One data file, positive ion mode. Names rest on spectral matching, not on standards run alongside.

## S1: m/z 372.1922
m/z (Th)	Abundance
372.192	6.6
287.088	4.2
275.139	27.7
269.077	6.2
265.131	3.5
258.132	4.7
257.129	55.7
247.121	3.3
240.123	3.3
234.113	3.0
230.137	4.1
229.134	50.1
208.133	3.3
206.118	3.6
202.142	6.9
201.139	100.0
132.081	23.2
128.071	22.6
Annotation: Likely formula C20H25N3O4 ([M+H]+, ion C20H26N3O4+). Class: Carboxylic acids and derivatives. Confidence 0.97. Observed at 2.8 min.
Peak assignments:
- 128.071 C6H10NO2+
- 132.081 C9H10N+
- 201.139 C13H17N2+
- 229.134 C14H17N2O+
- 257.129 C15H17N2O2+
- 275.139 C15H19N2O3+ (C5H7NO lost)
- 372.192 precursor

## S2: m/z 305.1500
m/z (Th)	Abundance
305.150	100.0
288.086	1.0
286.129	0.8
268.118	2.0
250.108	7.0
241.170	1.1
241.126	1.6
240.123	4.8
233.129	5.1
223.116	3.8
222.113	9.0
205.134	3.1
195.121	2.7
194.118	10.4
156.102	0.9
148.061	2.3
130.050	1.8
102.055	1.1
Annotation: Ion formula probably C16H21N2O4+. Confidence 0.61. Observed at 2.7 min.
Peak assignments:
- 102.055 C4H8NO2+
- 130.050 C5H8NO3+
- 148.061 C5H10NO4+
- 156.102 C8H14NO2+
- 194.118 C11H16NO2+
- 205.134 C12H17N2O+
- 222.113 C12H16NO3+ (C4H5NO lost)
- 233.129 C13H17N2O2+ (C3H4O2 lost)
- 240.123 C12H18NO4+ (C4H3N lost)
- 250.108 C13H16NO4+ (C3H5N lost)
- 305.150 precursor

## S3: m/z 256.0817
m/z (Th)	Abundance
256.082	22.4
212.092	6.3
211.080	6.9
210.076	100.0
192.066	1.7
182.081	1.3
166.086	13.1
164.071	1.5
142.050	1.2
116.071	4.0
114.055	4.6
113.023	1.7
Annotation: Likely formula C11H13NO6 ([M+H]+, ion C11H14NO6+). Class: Carboxylic acids and derivatives. Confidence 0.97. Observed at 2.8 min.
Peak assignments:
- 114.055 C5H8NO2+
- 116.071 C5H10NO2+
- 166.086 C9H12NO2+ (C2H2O4 lost)
- 210.076 C10H12NO4+ (CH2O2 lost)
- 212.092 C10H14NO4+ (CO2 lost)
- 256.082 precursor

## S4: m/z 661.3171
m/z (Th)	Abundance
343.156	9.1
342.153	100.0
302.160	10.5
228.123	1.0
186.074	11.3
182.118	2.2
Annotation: Unassigned. Observed at 2.7 min.

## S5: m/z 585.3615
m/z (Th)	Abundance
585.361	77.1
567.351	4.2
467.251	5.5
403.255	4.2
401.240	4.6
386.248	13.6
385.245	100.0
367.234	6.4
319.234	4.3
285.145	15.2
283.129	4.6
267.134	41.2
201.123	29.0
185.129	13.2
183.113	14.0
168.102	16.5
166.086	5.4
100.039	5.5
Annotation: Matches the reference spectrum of dehydroxynocardamine. Formula C27H48N6O8, ion [M+H]+, structure N1CCCCCNC(=O)CCC(=O)NCCCCCN(O)C(=O)CCC(=O)NCCCCCN(O)C(=O)CCC1=O. Observed at 2.8 min.
Peak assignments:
- 100.039 C4H6NO2+
- 166.086 C9H12NO2+
- 168.102 C9H14NO2+
- 183.113 C9H15N2O2+
- 185.129 C9H17N2O2+
- 201.123 C9H17N2O3+
- 267.134 C13H19N2O4+
- 283.129 C13H19N2O5+
- 285.145 C13H21N2O5+
- 319.234 C14H31N4O4+
- 367.234 C18H31N4O4+
- 385.245 C18H33N4O5+
- 401.240 C18H33N4O6+
- 403.255 C18H35N4O6+
- 467.251 C22H35N4O7+
- 585.361 precursor

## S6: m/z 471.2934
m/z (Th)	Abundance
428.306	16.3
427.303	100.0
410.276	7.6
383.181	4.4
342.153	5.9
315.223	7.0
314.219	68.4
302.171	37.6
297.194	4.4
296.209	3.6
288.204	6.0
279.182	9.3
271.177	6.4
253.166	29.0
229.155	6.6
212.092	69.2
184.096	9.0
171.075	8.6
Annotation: No confident match or formula. Observed at 2.8 min.

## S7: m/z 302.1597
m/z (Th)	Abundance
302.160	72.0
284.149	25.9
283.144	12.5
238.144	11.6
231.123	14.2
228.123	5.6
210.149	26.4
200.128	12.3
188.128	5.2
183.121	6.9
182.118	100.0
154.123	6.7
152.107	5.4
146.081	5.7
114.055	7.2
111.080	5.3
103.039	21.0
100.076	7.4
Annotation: The ion is C14H24NO6+. This ion alone may not settle the call. Confidence 0.97. Observed at 2.8 min.
Peak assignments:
- 100.076 C5H10NO+
- 103.039 C4H7O3+
- 111.080 C7H11O+
- 114.055 C5H8NO2+
- 146.081 C6H12NO3+
- 152.107 C9H14NO+
- 154.123 C9H16NO+
- 182.118 C10H16NO2+
- 188.128 C9H18NO3+
- 200.128 C10H18NO3+
- 210.149 C12H20NO2+ (C2H4O4 lost)
- 228.123 C11H18NO4+ (C3H6O2 lost)
- 231.123 C11H19O5+ (C3H5NO lost)
- 238.144 C13H20NO3+ (CH2O2 + H2O lost)
- 284.149 C14H22NO5+ (H2O lost)
- 302.160 precursor

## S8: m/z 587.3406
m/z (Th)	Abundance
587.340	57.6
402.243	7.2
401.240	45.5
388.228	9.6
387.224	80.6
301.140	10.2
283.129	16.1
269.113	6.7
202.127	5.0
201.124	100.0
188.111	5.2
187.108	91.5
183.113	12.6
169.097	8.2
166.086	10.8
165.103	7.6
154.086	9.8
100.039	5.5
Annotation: Level 2: desmethylenylnocardamine | C26H46N6O9 | [M+H]+ | O=C1CCC(=O)N(O)CCCCCNC(=O)CCC(=O)N(O)CCCCNC(=O)CCC(=O)N(O)CCCCCN1. Belongs to Phenylpropanoids and polyketides / Macrolactams. Observed at 2.7 min.
Peak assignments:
- 100.039 C4H6NO2+
- 154.086 C8H12NO2+
- 165.103 C9H13N2O+
- 166.086 C9H12NO2+
- 169.097 C8H13N2O2+
- 183.113 C9H15N2O2+
- 187.108 C8H15N2O3+
- 201.124 C9H17N2O3+
- 269.113 C12H17N2O5+
- 283.129 C13H19N2O5+
- 301.140 C13H21N2O6+
- 387.224 C17H31N4O6+
- 401.240 C18H33N4O6+
- 587.340 precursor

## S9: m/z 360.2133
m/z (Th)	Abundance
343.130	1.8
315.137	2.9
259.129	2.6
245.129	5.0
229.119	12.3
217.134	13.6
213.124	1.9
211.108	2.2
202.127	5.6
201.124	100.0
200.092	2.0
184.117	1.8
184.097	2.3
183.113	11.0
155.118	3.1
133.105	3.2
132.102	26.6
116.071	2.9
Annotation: The ion is C16H30N3O6+. Possibly formed in the source. Confidence 0.99. Observed at 2.8 min.
Peak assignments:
- 132.102 C6H14NO2+
- 183.113 C9H15N2O2+
- 201.124 C9H17N2O3+
- 217.134 C13H17N2O+
- 229.119 C10H17N2O4+
- 245.129 C14H17N2O2+

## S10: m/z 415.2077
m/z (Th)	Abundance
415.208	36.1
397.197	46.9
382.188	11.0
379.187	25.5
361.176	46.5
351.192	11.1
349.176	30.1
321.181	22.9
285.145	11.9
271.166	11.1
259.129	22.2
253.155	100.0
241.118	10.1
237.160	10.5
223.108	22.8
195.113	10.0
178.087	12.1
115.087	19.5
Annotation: Likely formula C19H30N2O8 ([M+H]+, ion C19H31N2O8+). Confidence 0.82. Observed at 2.8 min.
Peak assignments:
- 115.087 C5H11N2O+
- 178.087 C10H12NO2+
- 195.113 C10H15N2O2+
- 223.108 C11H15N2O3+
- 237.160 C13H21N2O2+
- 241.118 C11H17N2O4+
- 253.155 C13H21N2O3+
- 259.129 C11H19N2O5+
- 271.166 C13H23N2O4+
- 285.145 C13H21N2O5+
- 321.181 C17H25N2O4+ (C2H6O4 lost)
- 349.176 C18H25N2O5+ (CH6O3 lost)
- 351.192 C18H27N2O5+ (CH2O2 + H2O lost)
- 361.176 C19H25N2O5+ (3 H2O lost)
- 379.187 C19H27N2O6+ (2 H2O lost)
- 397.197 C19H29N2O7+ (H2O lost)
- 415.208 precursor

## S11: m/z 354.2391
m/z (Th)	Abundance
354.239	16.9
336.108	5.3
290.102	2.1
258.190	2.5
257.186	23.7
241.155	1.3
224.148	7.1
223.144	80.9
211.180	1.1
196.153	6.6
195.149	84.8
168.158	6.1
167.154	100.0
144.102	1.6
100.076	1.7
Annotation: Likely formula C18H31N3O4 ([M+H]+, ion C18H32N3O4+). Class: Carboxylic acids and derivatives. Confidence 0.92. Observed at 2.7 min.
Peak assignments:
- 167.154 C10H19N2+
- 195.149 C11H19N2O+
- 223.144 C12H19N2O2+
- 257.186 C13H25N2O3+ (C5H7NO lost)
- 354.239 precursor

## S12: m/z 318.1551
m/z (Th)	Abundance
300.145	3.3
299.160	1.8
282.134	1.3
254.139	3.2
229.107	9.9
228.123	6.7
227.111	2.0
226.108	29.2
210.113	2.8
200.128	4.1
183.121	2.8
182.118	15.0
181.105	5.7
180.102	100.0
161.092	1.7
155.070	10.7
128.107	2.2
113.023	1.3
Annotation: The ion is C14H24NO7+. Class: Carboxylic acids and derivatives. Confidence 0.99. Observed at 2.8 min.
Peak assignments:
- 155.070 C8H11O3+
- 180.102 C10H14NO2+
- 182.118 C10H16NO2+
- 200.128 C10H18NO3+
- 226.108 C11H16NO4+ (C3H8O3 lost)
- 228.123 C11H18NO4+ (C3H6O3 lost)
- 229.107 C11H17O5+ (C3H7NO2 lost)

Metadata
Sample origin: Actinobacteria bacterium OK006
Mass spectrometer: Q Exactive
Strain: Actinobacteria bacterium OK006
Extract: methanol-water (1:1)
Method: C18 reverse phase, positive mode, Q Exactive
Material: culture supernatant
Medium: R2A
Project: Populus trees 153 microbial isolates
Tags: Populus tree, Plant-microbiome
